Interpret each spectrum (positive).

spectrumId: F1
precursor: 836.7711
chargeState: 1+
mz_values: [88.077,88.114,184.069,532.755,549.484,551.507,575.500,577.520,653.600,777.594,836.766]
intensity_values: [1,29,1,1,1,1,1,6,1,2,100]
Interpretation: Formula only (level 4): ion C52H102NO6+; adduct uncertain. RT = 9.8 min.
Assigned peaks: 577.520 C37H69O4+; 836.766 C52H102NO6+ (precursor)

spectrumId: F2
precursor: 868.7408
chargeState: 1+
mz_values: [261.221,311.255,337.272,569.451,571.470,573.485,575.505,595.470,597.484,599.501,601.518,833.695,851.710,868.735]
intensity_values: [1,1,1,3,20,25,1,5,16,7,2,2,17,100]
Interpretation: [M+NH4]+ of TG 52:6, C55H94O6 (rule-based lipid annotation). RT = 9.8 min.
Assigned peaks: 261.221 C18H29O+; 337.272 C21H37O3+; 571.470 C37H63O4+; 573.485 C37H65O4+; 575.505 C37H67O4+; 595.470 C39H63O4+; 597.484 C39H65O4+; 599.501 C39H67O4+; 601.518 C39H69O4+; 851.710 C55H95O6+; 868.735 C55H98NO6+ (precursor)

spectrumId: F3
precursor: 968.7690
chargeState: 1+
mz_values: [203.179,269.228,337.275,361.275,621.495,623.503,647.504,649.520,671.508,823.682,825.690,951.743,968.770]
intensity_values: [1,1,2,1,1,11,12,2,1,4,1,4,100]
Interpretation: [M+NH4]+ of TG 60:12, C63H98O6 (rule-based lipid annotation). Sum composition; the individual chains are not resolved. RT = 9.9 min.
Assigned peaks: 203.179 C15H23+; 269.228 C20H29+; 337.275 C21H37O3+; 361.275 C23H37O3+; 623.503 C41H67O4+; 647.504 C43H67O4+; 649.520 C43H69O4+; 671.508 C45H67O4+; 823.682 C53H91O6+; 951.743 C63H99O6+; 968.770 C63H102NO6+ (precursor)

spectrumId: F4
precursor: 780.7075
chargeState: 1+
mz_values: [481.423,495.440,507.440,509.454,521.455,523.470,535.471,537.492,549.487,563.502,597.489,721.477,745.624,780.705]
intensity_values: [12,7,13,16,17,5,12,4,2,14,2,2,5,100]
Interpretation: triacylglycerol; TG 45:1; C48H90O6; [M+NH4]+. Only the total of carbons and double bonds is known. RT = 9.9 min.
Assigned peaks: 481.423 C30H57O4+; 495.440 C31H59O4+; 507.440 C32H59O4+; 509.454 C32H61O4+; 521.455 C33H61O4+; 523.470 C33H63O4+; 535.471 C34H63O4+; 549.487 C35H65O4+; 563.502 C36H67O4+; 780.705 C48H94NO6+ (precursor)

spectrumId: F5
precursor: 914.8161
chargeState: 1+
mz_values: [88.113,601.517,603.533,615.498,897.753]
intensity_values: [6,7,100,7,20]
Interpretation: C58H108NO6+; most likely C58H104O6 as [M+NH4]+. No structure assigned. Class: Glycerolipids. (p = 0.99). RT = 9.9 min.
Assigned peaks: 601.517 C39H69O4+; 603.533 C39H71O4+; 615.498 C39H67O5+

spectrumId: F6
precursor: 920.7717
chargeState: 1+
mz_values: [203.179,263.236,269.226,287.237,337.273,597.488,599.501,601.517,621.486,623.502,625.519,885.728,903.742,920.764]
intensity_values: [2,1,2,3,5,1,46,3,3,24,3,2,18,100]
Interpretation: [M+NH4]+ of TG 56:8, C59H98O6 (rule-based lipid annotation). Only the total of carbons and double bonds is known. RT = 9.9 min.
Assigned peaks: 203.179 C15H23+; 269.226 C20H29+; 287.237 C20H31O+; 337.273 C21H37O3+; 599.501 C39H67O4+; 601.517 C39H69O4+; 621.486 C41H65O4+; 623.502 C41H67O4+; 625.519 C41H69O4+; 885.728 C59H97O5+; 903.742 C59H99O6+; 920.764 C59H102NO6+ (precursor)

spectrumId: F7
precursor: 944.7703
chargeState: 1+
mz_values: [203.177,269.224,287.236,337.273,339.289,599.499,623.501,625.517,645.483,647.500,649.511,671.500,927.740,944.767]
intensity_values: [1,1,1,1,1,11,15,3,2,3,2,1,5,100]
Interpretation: Level 3: TG 58:10 | C61H98O6 | [M+NH4]+. RT = 9.9 min.
Assigned peaks: 287.236 C20H31O+; 337.273 C21H37O3+; 339.289 C21H39O3+; 623.501 C41H67O4+; 625.517 C41H69O4+; 647.500 C43H67O4+; 649.511 C42H67NO4+•; 671.500 C45H67O4+; 927.740 C61H99O6+; 944.767 C61H102NO6+ (precursor)

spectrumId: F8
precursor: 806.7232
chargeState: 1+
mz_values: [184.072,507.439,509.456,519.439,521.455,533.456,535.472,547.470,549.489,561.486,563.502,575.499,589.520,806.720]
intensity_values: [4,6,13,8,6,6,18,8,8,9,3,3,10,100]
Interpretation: Lipid: TG 47:2 (C50H92O6, [M+NH4]+). Sum composition; the individual chains are not resolved. RT = 10.0 min.
Assigned peaks: 507.439 C32H59O4+; 509.456 C32H61O4+; 519.439 C33H59O4+; 521.455 C33H61O4+; 533.456 C34H61O4+; 535.472 C34H63O4+; 547.470 C35H63O4+; 549.489 C35H65O4+; 561.486 C36H65O4+; 563.502 C36H67O4+; 589.520 C38H69O4+; 806.720 C50H96NO6+ (precursor)

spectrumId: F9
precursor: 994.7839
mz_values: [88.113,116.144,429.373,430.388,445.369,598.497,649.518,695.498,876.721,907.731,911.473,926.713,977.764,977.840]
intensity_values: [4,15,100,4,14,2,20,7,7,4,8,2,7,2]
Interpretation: No annotation. RT = 10.0 min

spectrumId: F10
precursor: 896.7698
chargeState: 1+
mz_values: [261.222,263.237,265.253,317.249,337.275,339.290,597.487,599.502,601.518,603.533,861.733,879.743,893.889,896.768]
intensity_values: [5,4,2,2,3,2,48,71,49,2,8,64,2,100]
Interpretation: [M+NH4]+ of TG 54:6, C57H98O6 (rule-based lipid annotation). RT = 10.0 min.
Assigned peaks: 261.222 C18H29O+; 263.237 C18H31O+; 337.275 C21H37O3+; 597.487 C39H65O4+; 599.502 C39H67O4+; 601.518 C39H69O4+; 861.733 C57H97O5+; 879.743 C57H99O6+; 896.768 C57H102NO6+ (precursor)

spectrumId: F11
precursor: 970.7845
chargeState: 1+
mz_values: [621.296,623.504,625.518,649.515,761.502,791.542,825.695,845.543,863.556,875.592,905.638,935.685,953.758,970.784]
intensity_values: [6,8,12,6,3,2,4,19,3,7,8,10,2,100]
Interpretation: triacylglycerol; TG 60:11; C63H100O6; [M+NH4]+. Only the total of carbons and double bonds is known. RT = 10.1 min.
Assigned peaks: 623.504 C41H67O4+; 625.518 C41H69O4+; 953.758 C63H101O6+; 970.784 C63H104NO6+ (precursor)

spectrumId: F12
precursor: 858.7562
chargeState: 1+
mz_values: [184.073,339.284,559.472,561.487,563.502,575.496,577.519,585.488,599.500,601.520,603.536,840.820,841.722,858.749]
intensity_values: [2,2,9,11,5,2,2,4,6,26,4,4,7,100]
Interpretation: Level 3: TG 51:4 | C54H96O6 | [M+NH4]+. RT = 10.1 min.
Assigned peaks: 559.472 C36H63O4+; 561.487 C36H65O4+; 563.502 C36H67O4+; 577.519 C37H69O4+; 585.488 C38H65O4+; 601.520 C39H69O4+; 603.536 C39H71O4+; 858.749 C54H100NO6+ (precursor)

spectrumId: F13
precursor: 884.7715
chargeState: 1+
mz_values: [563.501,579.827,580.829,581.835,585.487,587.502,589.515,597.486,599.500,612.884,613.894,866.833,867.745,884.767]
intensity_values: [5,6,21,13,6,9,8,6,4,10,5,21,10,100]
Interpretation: Lipid: TG 53:5 (C56H98O6, [M+NH4]+). RT = 10.1 min.
Assigned peaks: 563.501 C36H67O4+; 585.487 C38H65O4+; 587.502 C38H67O4+; 597.486 C39H65O4+; 867.745 C56H99O6+; 884.767 C56H102NO6+ (precursor)

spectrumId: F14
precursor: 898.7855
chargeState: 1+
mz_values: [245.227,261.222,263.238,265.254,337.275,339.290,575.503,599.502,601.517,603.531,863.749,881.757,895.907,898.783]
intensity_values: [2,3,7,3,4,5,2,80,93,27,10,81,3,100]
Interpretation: Lipid: TG 54:5 (C57H100O6, [M+NH4]+). RT = 10.2 min.
Assigned peaks: 263.238 C18H31O+; 337.275 C21H37O3+; 339.290 C21H39O3+; 599.502 C39H67O4+; 601.517 C39H69O4+; 603.531 C39H71O4+; 863.749 C57H99O5+; 881.757 C57H101O6+; 898.783 C57H104NO6+ (precursor)

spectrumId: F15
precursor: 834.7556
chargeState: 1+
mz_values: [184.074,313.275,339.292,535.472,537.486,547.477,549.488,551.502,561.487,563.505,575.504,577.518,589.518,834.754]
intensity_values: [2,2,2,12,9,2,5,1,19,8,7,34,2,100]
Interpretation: Lipid: TG 49:2 (C52H96O6, [M+NH4]+). RT = 10.3 min.
Assigned peaks: 313.275 C19H37O3+; 535.472 C34H63O4+; 537.486 C34H65O4+; 549.488 C35H65O4+; 551.502 C35H67O4+; 561.487 C36H65O4+; 563.505 C36H67O4+; 575.504 C37H67O4+; 577.518 C37H69O4+; 589.518 C38H69O4+; 834.754 C52H100NO6+ (precursor)

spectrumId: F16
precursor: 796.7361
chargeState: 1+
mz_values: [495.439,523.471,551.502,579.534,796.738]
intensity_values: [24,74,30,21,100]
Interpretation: triacylglycerol; TG 46:0; C49H94O6; [M+NH4]+. RT = 10.3 min.
Assigned peaks: 495.439 C31H59O4+; 523.471 C33H63O4+; 551.502 C35H67O4+; 579.534 C37H71O4+; 796.738 C49H98NO6+ (precursor)

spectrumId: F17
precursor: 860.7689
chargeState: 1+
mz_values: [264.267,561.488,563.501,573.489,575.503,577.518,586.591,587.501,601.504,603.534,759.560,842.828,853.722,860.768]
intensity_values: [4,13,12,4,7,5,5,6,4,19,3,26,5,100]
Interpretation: [M+NH4]+ of TG 51:3, C54H98O6 (rule-based lipid annotation). RT = 10.3 min.
Assigned peaks: 264.267 C18H34N+; 561.488 C36H65O4+; 563.501 C36H67O4+; 573.489 C37H65O4+; 575.503 C37H67O4+; 577.518 C37H69O4+; 586.591 C40H76NO+; 587.501 C38H67O4+; 601.504 C38H67NO4+•; 603.534 C39H71O4+; 860.768 C54H102NO6+ (precursor)

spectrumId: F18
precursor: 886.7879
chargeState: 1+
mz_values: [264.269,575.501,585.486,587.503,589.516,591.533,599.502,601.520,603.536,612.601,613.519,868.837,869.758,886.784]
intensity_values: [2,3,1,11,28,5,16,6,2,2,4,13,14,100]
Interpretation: Level 3: TG 53:4 | C56H100O6 | [M+NH4]+. RT = 10.3 min.
Assigned peaks: 264.269 C18H34N+; 575.501 C37H67O4+; 585.486 C38H65O4+; 587.503 C38H67O4+; 589.516 C38H69O4+; 591.533 C38H71O4+; 599.502 C39H67O4+; 601.520 C39H69O4+; 603.536 C39H71O4+; 613.519 C40H69O4+; 869.758 C56H101O6+; 886.784 C56H104NO6+ (precursor)

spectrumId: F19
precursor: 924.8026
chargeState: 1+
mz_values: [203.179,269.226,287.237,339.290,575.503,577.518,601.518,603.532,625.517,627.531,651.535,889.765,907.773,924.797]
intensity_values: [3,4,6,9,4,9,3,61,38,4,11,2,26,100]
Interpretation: Lipid: TG 56:6 (C59H102O6, [M+NH4]+). Only the total of carbons and double bonds is known. RT = 10.3 min.
Assigned peaks: 203.179 C15H23+; 269.226 C20H29+; 287.237 C20H31O+; 339.290 C21H39O3+; 575.503 C37H67O4+; 577.518 C37H69O4+; 601.518 C39H69O4+; 603.532 C39H71O4+; 625.517 C41H69O4+; 627.531 C41H71O4+; 651.535 C43H71O4+; 889.765 C59H101O5+; 907.773 C59H103O6+; 924.797 C59H106NO6+ (precursor)

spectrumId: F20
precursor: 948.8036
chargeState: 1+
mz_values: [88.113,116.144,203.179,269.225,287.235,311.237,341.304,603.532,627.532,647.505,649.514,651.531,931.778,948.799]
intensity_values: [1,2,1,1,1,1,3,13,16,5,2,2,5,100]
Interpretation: The ion is C61H106NO6+. Class: Glycerolipids. (p = 1.00). RT = 10.3 min.
Assigned peaks: 203.179 C15H23+; 269.225 C20H29+; 311.237 C22H31O+; 341.304 C21H41O3+; 603.532 C39H71O4+; 627.532 C41H71O4+; 647.505 C43H67O4+; 931.778 C61H103O6+; 948.799 C61H106NO6+ (precursor)

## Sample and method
Organism or sample type: Homo sapiens
Study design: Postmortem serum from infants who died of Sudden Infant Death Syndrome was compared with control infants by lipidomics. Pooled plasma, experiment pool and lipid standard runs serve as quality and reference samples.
This injection: clinical group: control (non-SIDS death); material: postmortem serum; method: positive mode
Title: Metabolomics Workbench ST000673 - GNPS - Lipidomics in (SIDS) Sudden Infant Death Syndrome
